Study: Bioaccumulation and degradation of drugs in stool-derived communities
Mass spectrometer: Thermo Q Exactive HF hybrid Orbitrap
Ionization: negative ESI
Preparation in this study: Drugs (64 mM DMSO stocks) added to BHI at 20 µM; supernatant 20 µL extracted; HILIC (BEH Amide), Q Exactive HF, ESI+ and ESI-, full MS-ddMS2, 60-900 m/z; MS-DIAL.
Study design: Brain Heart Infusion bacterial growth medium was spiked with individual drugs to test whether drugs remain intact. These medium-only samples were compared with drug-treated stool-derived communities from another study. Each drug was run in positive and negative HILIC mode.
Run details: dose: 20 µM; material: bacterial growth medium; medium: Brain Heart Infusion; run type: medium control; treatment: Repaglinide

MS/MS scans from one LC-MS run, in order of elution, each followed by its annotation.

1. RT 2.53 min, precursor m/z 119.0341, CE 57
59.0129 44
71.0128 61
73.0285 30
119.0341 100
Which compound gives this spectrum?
The ion is C4H7O4-. (p = 0.92).
Peaks:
- 59.0129 C2H3O2- (C2H4O2 lost)
- 71.0128 C3H3O2- (CH4O2 lost)
- 73.0285 C3H5O2- (CH2O2 lost)
- 119.0341 C4H7O4- precursor

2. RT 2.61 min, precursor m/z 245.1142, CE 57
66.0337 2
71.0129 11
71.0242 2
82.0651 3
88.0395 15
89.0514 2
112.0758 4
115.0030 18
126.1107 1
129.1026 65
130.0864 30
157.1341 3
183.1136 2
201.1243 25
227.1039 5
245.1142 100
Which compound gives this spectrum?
The ion is C10H17N2O5-. Likely class: Carboxylic acids and derivatives. (p = 1.00).
Peaks:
- 71.0129 C3H3O2- (C7H14N2O3 lost)
- 82.0651 C5H8N- (C5H9NO5 lost)
- 88.0395 C3H6NO2- (C7H11NO3 lost)
- 112.0758 C6H10NO- (C4H7NO4 lost)
- 115.0030 C4H3O4- (C6H14N2O lost)
- 129.1026 C6H13N2O- (C4H4O4 lost)
- 130.0864 C6H12NO2- (C4H5NO3 lost)
- 157.1341 C8H17N2O- (C2O4 lost)
- 201.1243 C9H17N2O3- (CO2 lost)
- 227.1039 C10H15N2O4- (H2O lost)
- 245.1142 C10H17N2O5- precursor

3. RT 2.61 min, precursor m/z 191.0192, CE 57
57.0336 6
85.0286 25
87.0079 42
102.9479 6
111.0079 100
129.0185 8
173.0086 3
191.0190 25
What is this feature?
[M-H]-, C6H8O7, O=C(O)CC(O)(CC(=O)O)C(=O)O, Citric acid [level 2].
Peaks:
- 57.0336 C3H5O- (C3H2O6 lost)
- 85.0286 C4H5O2- (C2H2O5 lost)
- 87.0079 C3H3O3- (C3H4O4 lost)
- 111.0079 C5H3O3- (CH4O4 lost)
- 129.0185 C5H5O4- (CH2O3 lost)
- 173.0086 C6H5O6- (H2O lost)
- 191.0190 C6H7O7- precursor

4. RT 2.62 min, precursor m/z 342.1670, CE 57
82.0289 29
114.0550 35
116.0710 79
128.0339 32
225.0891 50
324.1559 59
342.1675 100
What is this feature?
The ion is C15H24N3O6-. (p = 0.99).
Peaks:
- 82.0289 C4H4NO-
- 114.0550 C5H8NO2-
- 116.0710 C5H10NO2-
- 128.0339 C5H6NO3-
- 324.1559 C15H22N3O5- (H2O lost)
- 342.1675 C15H24N3O6- precursor

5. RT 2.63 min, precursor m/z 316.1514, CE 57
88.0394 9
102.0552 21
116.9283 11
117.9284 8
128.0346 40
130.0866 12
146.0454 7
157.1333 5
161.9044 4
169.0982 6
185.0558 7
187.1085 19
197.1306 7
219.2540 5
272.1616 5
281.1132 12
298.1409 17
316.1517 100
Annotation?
C13H22N3O6-; most likely C13H23N3O6 as [M-H]-. No structure assigned. (p = 0.96).
Candidates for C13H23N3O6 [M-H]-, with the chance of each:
- 0.04 Leu-Gly-Glu, CC(C)CC(N)C(=O)NCC(=O)NC(CCC(=O)O)C(=O)O
- 0.04 Gly-Ile-Glu, CCC(C)C(NC(=O)CN)C(=O)NC(CCC(=O)O)C(=O)O
- 0.03 Gly-Leu-Glu, CC(C)CC(NC(=O)CN)C(=O)NC(CCC(=O)O)C(=O)O
- 0.89 not listed
Peaks:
- 88.0394 C3H6NO2-
- 102.0552 C4H8NO2-
- 128.0346 C5H6NO3- (C8H16N2O3 lost)
- 130.0866 C6H12NO2- (C7H10N2O4 lost)
- 146.0454 C5H8NO4- (C8H14N2O2 lost)
- 157.1333 C8H17N2O- (C5H5NO5 lost)
- 169.0982 C8H13N2O2- (C5H9NO4 lost)
- 185.0558 C7H9N2O4- (C6H13NO2 lost)
- 187.1085 C8H15N2O3- (C5H7NO3 lost)
- 272.1616 C12H22N3O4- (CO2 lost)
- 281.1132 C13H17N2O5- (H2O + NH3 lost)
- 298.1409 C13H20N3O5- (H2O lost)
- 316.1517 C13H22N3O6- precursor

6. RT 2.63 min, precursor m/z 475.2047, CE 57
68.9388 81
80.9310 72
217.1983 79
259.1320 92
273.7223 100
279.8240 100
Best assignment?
Unknown.

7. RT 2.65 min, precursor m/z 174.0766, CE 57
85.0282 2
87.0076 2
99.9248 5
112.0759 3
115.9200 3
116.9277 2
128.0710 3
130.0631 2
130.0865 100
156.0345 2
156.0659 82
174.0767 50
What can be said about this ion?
The ion is C7H12NO4-. (p = 1.00).
Peaks:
- 130.0865 C6H12NO2- (CO2 lost)
- 156.0659 C7H10NO3- (H2O lost)
- 174.0767 C7H12NO4- precursor

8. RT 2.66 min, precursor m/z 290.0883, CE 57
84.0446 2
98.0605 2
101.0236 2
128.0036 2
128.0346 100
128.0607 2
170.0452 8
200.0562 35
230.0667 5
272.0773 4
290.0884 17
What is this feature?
C11H16NO8-; most likely C11H17NO8 as [M-H]-. No structure assigned. (p = 0.99).
Candidates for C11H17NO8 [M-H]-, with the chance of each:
- 0.30 N-Fructosyl pyroglutamate, O=C(O)C1CCC(=O)N1CC1(O)OC(CO)C(O)C1O
- 0.17 O=C(O)C1CCC(=O)N1CC1(O)OCC(O)C(O)C1O
- 0.05 O=C(CN1C(=O)CCC1C(=O)O)C(O)C(O)C(O)CO
- 0.48 not listed
Peaks:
- 128.0346 C5H6NO3- (C6H10O5 lost)
- 170.0452 C7H8NO4- (C4H8O4 lost)
- 200.0562 C8H10NO5- (C3H6O3 lost)
- 230.0667 C9H12NO6- (C2H4O2 lost)
- 290.0884 C11H16NO8- precursor

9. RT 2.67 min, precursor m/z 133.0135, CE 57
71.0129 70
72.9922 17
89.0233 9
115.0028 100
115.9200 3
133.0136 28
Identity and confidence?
The ion is C4H5O5-. (p = 0.92).
Peaks:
- 71.0129 C3H3O2- (CH2O3 lost)
- 72.9922 C2HO3- (C2H4O2 lost)
- 89.0233 C3H5O3- (CO2 lost)
- 115.0028 C4H3O4- (H2O lost)
- 133.0136 C4H5O5- precursor

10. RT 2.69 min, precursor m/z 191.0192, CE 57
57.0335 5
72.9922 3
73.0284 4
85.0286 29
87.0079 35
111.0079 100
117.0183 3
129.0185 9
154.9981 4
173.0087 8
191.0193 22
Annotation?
[M-H]- of Citric acid (C6H8O7); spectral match. O=C(O)CC(O)(CC(=O)O)C(=O)O Isomers are not excluded.
Peaks:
- 57.0335 C3H5O- (C3H2O6 lost)
- 85.0286 C4H5O2- (C2H2O5 lost)
- 87.0079 C3H3O3- (C3H4O4 lost)
- 111.0079 C5H3O3- (CH4O4 lost)
- 129.0185 C5H5O4- (CH2O3 lost)
- 173.0087 C6H5O6- (H2O lost)
- 191.0193 C6H7O7- precursor

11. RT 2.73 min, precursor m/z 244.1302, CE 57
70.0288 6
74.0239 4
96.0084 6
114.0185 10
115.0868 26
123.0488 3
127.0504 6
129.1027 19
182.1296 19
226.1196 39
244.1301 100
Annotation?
The ion is C10H18N3O4-. (p = 1.00).
Peaks:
- 70.0288 C3H4NO- (C7H14N2O3 lost)
- 74.0239 C2H4NO2- (C8H14N2O2 lost)
- 96.0084 C4H2NO2- (C6H16N2O2 lost)
- 114.0185 C4H4NO3- (C6H14N2O lost)
- 115.0868 C5H11N2O- (C5H7NO3 lost)
- 127.0504 C5H7N2O2- (C5H11NO2 lost)
- 129.1027 C6H13N2O- (C4H5NO3 lost)
- 182.1296 C9H16N3O- (CH2O3 lost)
- 226.1196 C10H16N3O3- (H2O lost)
- 244.1301 C10H18N3O4- precursor

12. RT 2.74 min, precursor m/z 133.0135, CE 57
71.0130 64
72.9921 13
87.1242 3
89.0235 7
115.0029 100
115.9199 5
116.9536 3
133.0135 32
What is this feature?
The ion is C4H5O5-. (p = 0.92).
Peaks:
- 71.0130 C3H3O2- (CH2O3 lost)
- 72.9921 C2HO3- (C2H4O2 lost)
- 89.0235 C3H5O3- (CO2 lost)
- 115.0029 C4H3O4- (H2O lost)
- 133.0135 C4H5O5- precursor

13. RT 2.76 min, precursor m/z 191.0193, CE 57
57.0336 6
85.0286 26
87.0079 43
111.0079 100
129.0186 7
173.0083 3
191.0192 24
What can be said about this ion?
Level 2: Citric acid | C6H8O7 | [M-H]- | O=C(O)CC(O)(CC(=O)O)C(=O)O.
Peaks:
- 57.0336 C3H5O- (C3H2O6 lost)
- 85.0286 C4H5O2- (C2H2O5 lost)
- 87.0079 C3H3O3- (C3H4O4 lost)
- 111.0079 C5H3O3- (CH4O4 lost)
- 129.0186 C5H5O4- (CH2O3 lost)
- 173.0083 C6H5O6- (H2O lost)
- 191.0192 C6H7O7- precursor

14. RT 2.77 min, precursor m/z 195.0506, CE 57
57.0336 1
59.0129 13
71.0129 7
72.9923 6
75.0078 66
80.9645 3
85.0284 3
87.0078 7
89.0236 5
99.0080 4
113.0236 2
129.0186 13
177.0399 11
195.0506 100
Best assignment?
Tentative: Gluconic acid (C6H12O7, [M-H]-), O=C(O)C(O)C(O)C(O)C(O)CO, or a close isomer. No standard was run, so an isomer is possible.
Peaks:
- 57.0336 C3H5O- (C3H6O6 lost)
- 59.0129 C2H3O2- (C4H8O5 lost)
- 71.0129 C3H3O2- (C3H8O5 lost)
- 72.9923 C2HO3- (C4H10O4 lost)
- 75.0078 C2H3O3- (C4H8O4 lost)
- 85.0284 C4H5O2- (C2H6O5 lost)
- 87.0078 C3H3O3- (C3H8O4 lost)
- 89.0236 C3H5O3- (C3H6O4 lost)
- 99.0080 C4H3O3- (C2H8O4 lost)
- 129.0186 C5H5O4- (CH6O3 lost)
- 177.0399 C6H9O6- (H2O lost)
- 195.0506 C6H11O7- precursor

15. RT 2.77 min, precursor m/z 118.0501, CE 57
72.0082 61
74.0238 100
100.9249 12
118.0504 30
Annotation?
[M-H]- of C4H9NO3: threonine, CC(O)C(N)C(=O)O. (p = 0.93).
Candidates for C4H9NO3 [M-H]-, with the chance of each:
- 0.93 threonine, CC(O)C(N)C(=O)O
- 0.07 not listed
Peaks:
- 72.0082 C2H2NO2- (C2H6O lost)
- 74.0238 C2H4NO2- glycinate
- 118.0504 C4H8NO3- precursor

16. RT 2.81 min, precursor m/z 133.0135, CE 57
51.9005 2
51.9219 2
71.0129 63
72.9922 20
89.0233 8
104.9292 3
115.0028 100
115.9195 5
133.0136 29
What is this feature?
The ion is C4H5O5-. (p = 0.92).
Peaks:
- 71.0129 C3H3O2- (CH2O3 lost)
- 72.9922 C2HO3- (C2H4O2 lost)
- 89.0233 C3H5O3- (CO2 lost)
- 115.0028 C4H3O4- (H2O lost)
- 133.0136 C4H5O5- precursor

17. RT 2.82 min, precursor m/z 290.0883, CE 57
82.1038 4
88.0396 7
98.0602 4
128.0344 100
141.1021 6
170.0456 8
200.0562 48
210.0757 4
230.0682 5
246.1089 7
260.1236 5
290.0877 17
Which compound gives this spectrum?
C11H16NO8-; most likely C11H17NO8 as [M-H]-. No structure assigned. (p = 0.97).
Candidates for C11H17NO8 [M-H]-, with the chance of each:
- 0.30 N-Fructosyl pyroglutamate, O=C(O)C1CCC(=O)N1CC1(O)OC(CO)C(O)C1O
- 0.17 O=C(O)C1CCC(=O)N1CC1(O)OCC(O)C(O)C1O
- 0.05 O=C(CN1C(=O)CCC1C(=O)O)C(O)C(O)C(O)CO
- 0.48 not listed
Peaks:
- 88.0396 C3H6NO2-
- 128.0344 C5H6NO3- (C6H10O5 lost)
- 170.0456 C7H8NO4- (C4H8O4 lost)
- 200.0562 C8H10NO5- (C3H6O3 lost)
- 210.0757 C10H12NO4- (CH4O4 lost)
- 290.0877 C11H16NO8- precursor

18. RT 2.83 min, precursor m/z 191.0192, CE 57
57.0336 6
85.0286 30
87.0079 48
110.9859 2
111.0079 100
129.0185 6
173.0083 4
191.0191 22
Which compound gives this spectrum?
Neutral formula C6H8O7 ([M-H]-); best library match Citric acid, SMILES O=C(O)CC(O)(CC(=O)O)C(=O)O.
Peaks:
- 57.0336 C3H5O- (C3H2O6 lost)
- 85.0286 C4H5O2- (C2H2O5 lost)
- 87.0079 C3H3O3- (C3H4O4 lost)
- 111.0079 C5H3O3- (CH4O4 lost)
- 129.0185 C5H5O4- (CH2O3 lost)
- 173.0083 C6H5O6- (H2O lost)
- 191.0191 C6H7O7- precursor
